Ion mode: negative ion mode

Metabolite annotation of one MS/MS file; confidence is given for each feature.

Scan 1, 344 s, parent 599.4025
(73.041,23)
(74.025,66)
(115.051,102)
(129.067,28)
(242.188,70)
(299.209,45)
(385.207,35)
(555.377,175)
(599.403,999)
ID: Likely formula C30H56N4O8 ([M-H]-, ion C30H55N4O8-). Class: Polypeptides. (p = 0.98).
Assigned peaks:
  599.403 precursor
  555.377 C28H51N4O7-
  299.209 C14H27N4O3-
  242.188 C12H24N3O2-
  129.067 C5H9N2O2-
  115.051 C4H7N2O2-
  74.025 C2H4NO2-
  73.041 C2H5N2O-

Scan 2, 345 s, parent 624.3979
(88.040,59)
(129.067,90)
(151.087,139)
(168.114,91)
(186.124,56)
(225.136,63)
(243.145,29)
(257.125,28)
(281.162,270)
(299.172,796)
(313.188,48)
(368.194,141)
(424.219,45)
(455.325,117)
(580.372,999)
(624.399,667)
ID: Ion formula C31H54N5O8-; adduct and structure open. (p = 0.99).
Assigned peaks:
  624.399 precursor
  580.372 C29H50N5O7-
  455.325 C23H43N4O5-
  424.219 C19H30N5O6-
  368.194 C16H26N5O5-
  299.172 C13H23N4O4-
  281.162 C13H21N4O3-
  225.136 C10H17N4O2-
  186.124 C8H16N3O2-
  168.114 C8H14N3O-
  151.087 C8H11N2O-
  129.067 C5H9N2O2-
  88.040 C3H6NO2-

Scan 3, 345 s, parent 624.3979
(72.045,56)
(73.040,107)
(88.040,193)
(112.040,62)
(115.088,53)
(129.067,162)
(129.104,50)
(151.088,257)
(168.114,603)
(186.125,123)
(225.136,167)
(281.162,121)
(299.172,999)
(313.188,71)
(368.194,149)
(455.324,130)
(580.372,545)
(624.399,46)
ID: Likely formula C31H55N5O8 ([M-H]-, ion C31H54N5O8-). (p = 0.98).
Assigned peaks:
  624.399 precursor
  580.372 C29H50N5O7-
  455.324 C23H43N4O5-
  368.194 C16H26N5O5-
  299.172 C13H23N4O4-
  281.162 C13H21N4O3-
  225.136 C10H17N4O2-
  186.125 C8H16N3O2-
  168.114 C8H14N3O-
  151.088 C8H11N2O-
  129.104 C6H13N2O-
  129.067 C5H9N2O2-
  115.088 C5H11N2O-
  112.040 C5H6NO2-
  88.040 C3H6NO2-
  73.040 C2H5N2O-
  72.045 C3H6NO-

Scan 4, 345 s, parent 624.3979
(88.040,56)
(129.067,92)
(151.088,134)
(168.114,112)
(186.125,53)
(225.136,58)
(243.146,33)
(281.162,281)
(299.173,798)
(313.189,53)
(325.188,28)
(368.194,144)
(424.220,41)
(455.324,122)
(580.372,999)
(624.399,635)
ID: Likely formula C31H55N5O8 ([M-H]-, ion C31H54N5O8-). (p = 0.98).
Assigned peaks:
  624.399 precursor
  580.372 C29H50N5O7-
  455.324 C23H43N4O5-
  424.220 C19H30N5O6-
  368.194 C16H26N5O5-
  313.189 C14H25N4O4-
  299.173 C13H23N4O4-
  281.162 C13H21N4O3-
  225.136 C10H17N4O2-
  186.125 C8H16N3O2-
  168.114 C8H14N3O-
  151.088 C8H11N2O-
  129.067 C5H9N2O2-
  88.040 C3H6NO2-

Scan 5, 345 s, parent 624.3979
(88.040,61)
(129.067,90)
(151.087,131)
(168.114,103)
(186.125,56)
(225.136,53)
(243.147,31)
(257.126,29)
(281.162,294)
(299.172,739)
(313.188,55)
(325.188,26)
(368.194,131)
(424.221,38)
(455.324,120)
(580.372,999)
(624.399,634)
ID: Likely formula C31H55N5O8 ([M-H]-, ion C31H54N5O8-). (p = 0.98).
Assigned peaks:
  624.399 precursor
  580.372 C29H50N5O7-
  455.324 C23H43N4O5-
  368.194 C16H26N5O5-
  299.172 C13H23N4O4-
  281.162 C13H21N4O3-
  225.136 C10H17N4O2-
  186.125 C8H16N3O2-
  168.114 C8H14N3O-
  151.087 C8H11N2O-
  129.067 C5H9N2O2-
  88.040 C3H6NO2-

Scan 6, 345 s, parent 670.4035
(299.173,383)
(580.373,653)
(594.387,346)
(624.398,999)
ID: Ion formula C32H56N5O10-; adduct and structure open. (p = 0.99).
Assigned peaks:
  624.398 C31H54N5O8-
  594.387 C30H52N5O7-
  580.373 C29H50N5O7-
  299.173 C13H23N4O4-

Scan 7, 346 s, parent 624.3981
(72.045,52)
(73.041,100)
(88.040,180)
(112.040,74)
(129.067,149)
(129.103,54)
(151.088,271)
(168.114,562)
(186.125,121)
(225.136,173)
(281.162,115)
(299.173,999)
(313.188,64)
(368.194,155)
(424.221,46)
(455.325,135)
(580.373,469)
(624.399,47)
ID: Likely formula C31H55N5O8 ([M-H]-, ion C31H54N5O8-). (p = 0.98).
Assigned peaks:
  624.399 precursor
  580.373 C29H50N5O7-
  455.325 C23H43N4O5-
  424.221 C19H30N5O6-
  368.194 C16H26N5O5-
  313.188 C14H25N4O4-
  299.173 C13H23N4O4-
  281.162 C13H21N4O3-
  225.136 C10H17N4O2-
  186.125 C8H16N3O2-
  168.114 C8H14N3O-
  151.088 C8H11N2O-
  129.103 C6H13N2O-
  129.067 C5H9N2O2-
  112.040 C5H6NO2-
  88.040 C3H6NO2-
  73.041 C2H5N2O-
  72.045 C3H6NO-

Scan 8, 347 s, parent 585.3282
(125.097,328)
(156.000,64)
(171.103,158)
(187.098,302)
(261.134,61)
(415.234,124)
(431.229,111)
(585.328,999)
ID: Ion formula C30H49O11-; adduct and structure open. Class: Glycerolipids. (p = 0.98).
Assigned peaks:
  585.328 precursor
  431.229 C21H35O9-
  415.234 C21H35O8-
  261.134 C12H21O6-
  187.098 C9H15O4-
  171.103 C9H15O3-
  125.097 C8H13O-

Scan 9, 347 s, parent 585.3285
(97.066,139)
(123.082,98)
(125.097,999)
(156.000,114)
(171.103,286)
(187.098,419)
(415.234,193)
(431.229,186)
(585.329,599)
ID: Ion formula C30H49O11-; adduct and structure open. (p = 0.98).
Assigned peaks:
  585.329 precursor
  431.229 C21H35O9-
  415.234 C21H35O8-
  187.098 C9H15O4-
  171.103 C9H15O3-
  125.097 C8H13O-
  123.082 C8H11O-
  97.066 C6H9O-

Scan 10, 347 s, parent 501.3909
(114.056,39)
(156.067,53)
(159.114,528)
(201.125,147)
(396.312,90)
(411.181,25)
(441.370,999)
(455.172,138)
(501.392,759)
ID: Formula only (level 4): ion C27H53N2O6-; adduct uncertain.
Assigned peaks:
  501.392 precursor
  441.370 C25H49N2O4-
  396.312 C23H42NO4-
  201.125 C9H17N2O3-
  159.114 C7H15N2O2-
  156.067 C7H10NO3-

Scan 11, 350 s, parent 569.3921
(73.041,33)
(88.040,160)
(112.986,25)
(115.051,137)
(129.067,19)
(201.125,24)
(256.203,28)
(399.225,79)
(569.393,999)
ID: Ion formula probably C29H53N4O7-. (p = 0.68).
Assigned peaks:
  569.393 precursor
  399.225 C18H31N4O6-
  256.203 C13H26N3O2-
  201.125 C9H17N2O3-
  129.067 C5H9N2O2-
  115.051 C4H7N2O2-
  88.040 C3H6NO2-
  73.041 C2H5N2O-

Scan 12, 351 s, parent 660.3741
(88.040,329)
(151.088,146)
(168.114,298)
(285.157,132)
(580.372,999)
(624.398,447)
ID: Likely formula C31H55N5O8 ([M+Cl]-, ion C31H55ClN5O8-). Class: Peptidomimetics. (p = 0.96).
Assigned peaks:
  624.398 C31H54N5O8-
  285.157 C12H21N4O4-
  168.114 C8H14N3O-
  151.088 C8H11N2O-
  88.040 C3H6NO2-

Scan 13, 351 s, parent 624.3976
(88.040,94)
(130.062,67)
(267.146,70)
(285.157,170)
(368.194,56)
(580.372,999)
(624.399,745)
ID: Likely formula C31H55N5O8 ([M-H]-, ion C31H54N5O8-). Class: Peptidomimetics. (p = 0.99).
Assigned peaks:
  624.399 precursor
  580.372 C29H50N5O7-
  368.194 C16H26N5O5-
  285.157 C12H21N4O4-
  267.146 C12H19N4O3-
  130.062 C4H8N3O2-
  88.040 C3H6NO2-

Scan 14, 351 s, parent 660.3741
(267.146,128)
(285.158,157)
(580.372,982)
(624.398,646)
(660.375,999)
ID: Likely formula C31H55N5O8 ([M+Cl]-, ion C31H55ClN5O8-). Class: Peptidomimetics. (p = 0.99).
Assigned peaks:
  660.375 precursor
  624.398 C31H54N5O8-
  285.158 C12H21N4O4-
  267.146 C12H19N4O3-

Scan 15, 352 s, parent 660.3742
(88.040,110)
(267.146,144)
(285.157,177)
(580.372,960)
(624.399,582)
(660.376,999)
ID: Likely formula C31H55N5O8 ([M+Cl]-, ion C31H55ClN5O8-). Class: Peptidomimetics. (p = 0.99).
Assigned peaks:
  660.376 precursor
  624.399 C31H54N5O8-
  285.157 C12H21N4O4-
  267.146 C12H19N4O3-
  88.040 C3H6NO2-

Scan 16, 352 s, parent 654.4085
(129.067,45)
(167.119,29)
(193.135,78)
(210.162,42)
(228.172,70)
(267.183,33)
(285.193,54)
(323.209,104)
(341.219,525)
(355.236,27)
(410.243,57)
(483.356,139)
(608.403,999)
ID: Ion formula C32H56N5O9-; adduct and structure open. (p = 1.00).
Assigned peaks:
  608.403 C31H54N5O7-
  483.356 C25H47N4O5-
  341.219 C16H29N4O4-
  323.209 C16H27N4O3-
  285.193 C13H25N4O3-
  228.172 C11H22N3O2-
  210.162 C11H20N3O-
  193.135 C11H17N2O-
  129.067 C5H9N2O2-

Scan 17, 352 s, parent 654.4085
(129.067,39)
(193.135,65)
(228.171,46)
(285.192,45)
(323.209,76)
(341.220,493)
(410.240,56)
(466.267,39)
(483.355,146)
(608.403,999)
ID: Ion formula C32H56N5O9-; adduct and structure open. (p = 1.00).
Assigned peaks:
  608.403 C31H54N5O7-
  410.240 C18H36NO9-
  341.220 C16H29N4O4-
  285.192 C13H25N4O3-
  228.171 C11H22N3O2-
  193.135 C11H17N2O-

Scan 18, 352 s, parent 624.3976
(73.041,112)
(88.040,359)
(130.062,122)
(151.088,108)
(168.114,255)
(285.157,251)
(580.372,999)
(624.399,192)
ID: Likely formula C31H55N5O8 ([M-H]-, ion C31H54N5O8-). Class: Peptidomimetics. (p = 0.98).
Assigned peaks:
  624.399 precursor
  580.372 C29H50N5O7-
  285.157 C12H21N4O4-
  168.114 C8H14N3O-
  151.088 C8H11N2O-
  130.062 C4H8N3O2-
  88.040 C3H6NO2-
  73.041 C2H5N2O-

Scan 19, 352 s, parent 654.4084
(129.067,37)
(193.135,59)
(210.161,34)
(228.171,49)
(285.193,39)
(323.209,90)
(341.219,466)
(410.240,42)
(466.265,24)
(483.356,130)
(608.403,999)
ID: Ion formula C32H56N5O9-; adduct and structure open. (p = 1.00).
Assigned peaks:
  608.403 C31H54N5O7-
  483.356 C25H47N4O5-
  341.219 C16H29N4O4-
  323.209 C16H27N4O3-
  228.171 C11H22N3O2-
  193.135 C11H17N2O-

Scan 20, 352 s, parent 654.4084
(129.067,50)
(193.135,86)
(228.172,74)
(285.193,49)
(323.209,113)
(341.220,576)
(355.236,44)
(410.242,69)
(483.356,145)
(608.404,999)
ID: Ion formula C32H56N5O9-; adduct and structure open. (p = 1.00).
Assigned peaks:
  608.404 C31H54N5O7-
  483.356 C25H47N4O5-
  410.242 C19H32N5O5-
  355.236 C17H31N4O4-
  341.220 C16H29N4O4-
  323.209 C16H27N4O3-
  285.193 C13H25N4O3-
  228.172 C11H22N3O2-
  193.135 C11H17N2O-
  129.067 C5H9N2O2-

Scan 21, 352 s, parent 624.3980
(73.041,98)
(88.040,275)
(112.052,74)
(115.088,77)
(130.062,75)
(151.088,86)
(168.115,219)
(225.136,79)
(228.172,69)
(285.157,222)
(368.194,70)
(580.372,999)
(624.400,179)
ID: Likely formula C31H55N5O8 ([M-H]-, ion C31H54N5O8-). (p = 0.97).
Assigned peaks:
  624.400 precursor
  580.372 C29H50N5O7-
  368.194 C16H26N5O5-
  285.157 C12H21N4O4-
  228.172 C11H22N3O2-
  225.136 C10H17N4O2-
  168.115 C8H14N3O-
  151.088 C8H11N2O-
  130.062 C4H8N3O2-
  115.088 C5H11N2O-
  112.052 C4H6N3O-
  88.040 C3H6NO2-
  73.041 C2H5N2O-

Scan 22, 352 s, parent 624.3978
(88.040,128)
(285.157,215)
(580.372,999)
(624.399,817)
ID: Likely formula C31H55N5O8 ([M-H]-, ion C31H54N5O8-). (p = 0.98).
Assigned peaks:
  624.399 precursor
  580.372 C29H50N5O7-
  285.157 C12H21N4O4-
  88.040 C3H6NO2-

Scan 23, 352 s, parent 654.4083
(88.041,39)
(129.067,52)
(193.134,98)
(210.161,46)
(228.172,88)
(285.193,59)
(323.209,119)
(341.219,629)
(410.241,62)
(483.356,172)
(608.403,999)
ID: Ion formula C32H56N5O9-; adduct and structure open. (p = 1.00).
Assigned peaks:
  608.403 C31H54N5O7-
  483.356 C25H47N4O5-
  341.219 C16H29N4O4-
  323.209 C16H27N4O3-
  285.193 C13H25N4O3-
  228.172 C11H22N3O2-
  210.161 C11H20N3O-
  193.134 C11H17N2O-
  129.067 C5H9N2O2-

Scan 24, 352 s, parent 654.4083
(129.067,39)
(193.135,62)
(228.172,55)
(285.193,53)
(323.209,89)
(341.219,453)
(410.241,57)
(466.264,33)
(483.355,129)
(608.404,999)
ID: Ion formula C32H56N5O9-; adduct and structure open. (p = 1.00).
Assigned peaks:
  608.404 C31H54N5O7-
  341.219 C16H29N4O4-
  323.209 C16H27N4O3-
  285.193 C13H25N4O3-
  228.172 C11H22N3O2-
  193.135 C11H17N2O-

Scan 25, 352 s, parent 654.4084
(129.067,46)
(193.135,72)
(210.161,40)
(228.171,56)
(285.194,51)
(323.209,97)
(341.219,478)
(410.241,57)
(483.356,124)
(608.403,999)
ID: Ion formula C32H56N5O9-; adduct and structure open. (p = 1.00).
Assigned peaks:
  608.403 C31H54N5O7-
  483.356 C25H47N4O5-
  410.241 C19H32N5O5-
  341.219 C16H29N4O4-
  323.209 C16H27N4O3-
  285.194 C13H25N4O3-
  228.171 C11H22N3O2-
  193.135 C11H17N2O-
  129.067 C5H9N2O2-

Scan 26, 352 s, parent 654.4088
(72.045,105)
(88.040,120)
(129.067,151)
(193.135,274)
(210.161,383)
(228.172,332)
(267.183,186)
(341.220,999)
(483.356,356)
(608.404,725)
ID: Ion formula C32H56N5O9-; adduct and structure open. (p = 1.00).
Assigned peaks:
  608.404 C31H54N5O7-
  483.356 C25H47N4O5-
  341.220 C16H29N4O4-
  267.183 C13H23N4O2-
  228.172 C11H22N3O2-
  210.161 C11H20N3O-
  193.135 C11H17N2O-
  129.067 C5H9N2O2-
  88.040 C3H6NO2-
  72.045 C3H6NO-

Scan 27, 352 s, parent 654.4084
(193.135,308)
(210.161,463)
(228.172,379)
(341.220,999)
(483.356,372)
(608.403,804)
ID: Ion formula C32H56N5O9-; adduct and structure open. (p = 1.00).
Assigned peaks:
  608.403 C31H54N5O7-
  483.356 C25H47N4O5-
  341.220 C16H29N4O4-
  228.172 C11H22N3O2-
  210.161 C11H20N3O-
  193.135 C11H17N2O-

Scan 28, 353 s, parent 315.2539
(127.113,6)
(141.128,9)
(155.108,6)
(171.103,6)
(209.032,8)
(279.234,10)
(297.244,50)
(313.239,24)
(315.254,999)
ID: C18H36O4, seen as [M-H]-. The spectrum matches 9,10-Dihydroxystearic acid, C(CCCCCC(=O)O)CC(O)C(O)CCCCCCCC (MSI level 2). Lipid shorthand: FA 18:0;O2. The spectrum does not place double bonds or branches.
Assigned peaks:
  315.254 precursor
  297.244 C18H33O3-
  279.234 C18H31O2-
  171.103 C9H15O3-
  155.108 C9H15O2-
  141.128 C9H17O-
  127.113 C8H15O-

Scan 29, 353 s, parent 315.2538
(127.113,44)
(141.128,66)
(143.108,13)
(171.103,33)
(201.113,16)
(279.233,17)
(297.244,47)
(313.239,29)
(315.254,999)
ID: C18H36O4, seen as [M-H]-. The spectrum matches 9,10-Dihydroxystearic acid, CCCCCCCCC(O)C(O)CCCCCCCC(=O)O (MSI level 2). Chain, branch and double-bond positions are not determined.
Assigned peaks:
  315.254 precursor
  297.244 C18H33O3-
  279.233 C18H31O2-
  201.113 C10H17O4-
  171.103 C9H15O3-
  141.128 C9H17O-
  127.113 C8H15O-
